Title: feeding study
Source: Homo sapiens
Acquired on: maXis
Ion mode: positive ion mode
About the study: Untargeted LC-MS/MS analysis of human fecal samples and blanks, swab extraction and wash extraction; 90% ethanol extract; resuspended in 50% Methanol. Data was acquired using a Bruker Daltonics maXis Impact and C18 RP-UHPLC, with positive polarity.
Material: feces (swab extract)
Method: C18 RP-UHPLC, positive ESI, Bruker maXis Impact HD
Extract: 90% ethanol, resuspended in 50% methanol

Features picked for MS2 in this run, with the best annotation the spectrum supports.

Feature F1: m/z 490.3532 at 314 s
123.0428:158; 137.0572:79; 147.1169:99 C11H15+; 159.1174:87 C12H15+; 161.0973:100 C11H13O+; 161.1322:217 C12H17+; 197.0780:111; 209.0780:130; 255.2106:180 C19H27+; 273.2213:525 C19H29O+; 274.2238:140; 383.2979:217 C26H39O2+; 412.3218:334 C27H42NO2+ loss of C2H6O3; 413.3285:86 C24H45O5+ loss of C5H3N; 430.3315:999 C27H44NO3+ loss of C2H4O2; 431.3365:228; 472.3408:182 C29H46NO4+ loss of H2O; 490.3512:340 C29H48NO5+ (precursor)
Annotation?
C29H48NO5+; most likely C29H47NO5 as [M+H]+. No structure assigned. Estimated probability 0.91.
Candidates for C29H47NO5 [M+H]+, with the chance of each: CC(=O)OC1CC(CO)CNC12OC1CC3C4CCC5CC(O)CCC5(C)C4CCC3(C)C1C2C (in silico) 0.15; CC(=O)OC1CCC2(C)C(CCC3C2CCC2(C)C3CC3OC4(NCC(CO)CC4O)C(C)C32)C1 (in silico) 0.03; other 0.82

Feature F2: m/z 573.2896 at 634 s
97.0663:263 C6H9O+; 123.0428:990; 123.0809:584; 137.0580:441; 139.0741:269 C8H11O2+; 181.0839:693; 193.0832:301; 195.0980:606; 197.0785:367; 211.0939:351; 237.1108:417; 255.1206:545; 295.1524:357; 311.1454:321; 313.1615:425; 325.1625:304; 329.1559:999; 571.2807:305
Best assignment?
Level 4: C35H38F2N2O3 | [M+H]+.

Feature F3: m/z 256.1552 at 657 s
95.0856:170 C7H11+; 97.0651:132 C6H9O+; 98.0606:112 C5H8NO+; 100.0766:55 C5H10NO+; 107.0873:78; 109.0645:50 C7H9O+; 109.1010:143 C8H13+; 111.0807:97 C7H11O+; 119.0862:70 C9H11+; 121.1027:71 C9H13+; 122.0727:138; 123.0806:190; 131.0865:52 C10H11+; 133.1012:44 C10H13+; 137.0961:999; 138.0959:48; 139.0757:246 C8H11O2+; 179.1070:186
What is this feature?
The ion is C13H22NO4+. Estimated probability 0.97.

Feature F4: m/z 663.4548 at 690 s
123.0420:41; 123.0809:45; 124.0868:43; 181.0830:54; 329.1577:62; 383.1412:61 C22H24O4P+; 439.2050:368 C26H32O4P+; 440.2077:103; 495.2667:999 C30H40O4P+; 496.2703:318; 497.2752:53; 551.3305:654 C34H48O4P+; 552.3330:197; 553.3372:52; 607.3944:354 C38H56O4P+ loss of C4H8; 608.3986:156; 609.4005:37; 663.4527:118 C42H64O4P+ (precursor)
What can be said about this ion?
C42H63O4P, seen as [M+H]+. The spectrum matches Tris(2,4-di-tert-butylphenyl)phosphate, CC(C)(C)c1ccc(OP(=O)(Oc2ccc(C(C)(C)C)cc2C(C)(C)C)Oc2ccc(C(C)(C)C)cc2C(C)(C)C)c(C(C)(C)C)c1 (MSI level 2). Class: Organic acids and derivatives > Organic phosphoric acids and derivatives.

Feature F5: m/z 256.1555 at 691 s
95.0861:165 C7H11+; 97.0650:143 C6H9O+; 98.0598:106 C5H8NO+; 105.0690:62 C8H9+; 107.0863:95 C8H11+; 109.0651:112 C7H9O+; 109.1014:195 C8H13+; 111.0813:86 C7H11O+; 119.0844:55 C9H11+; 121.1028:102 C9H13+; 122.0730:170; 123.0809:365; 135.1177:54 C10H15+; 137.0960:999; 138.0974:99; 139.0758:440 C8H11O2+; 173.0959:55 C12H13O+ loss of CH9NO3; 179.1089:166
Identity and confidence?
The ion is C13H22NO4+. Estimated probability 0.97.
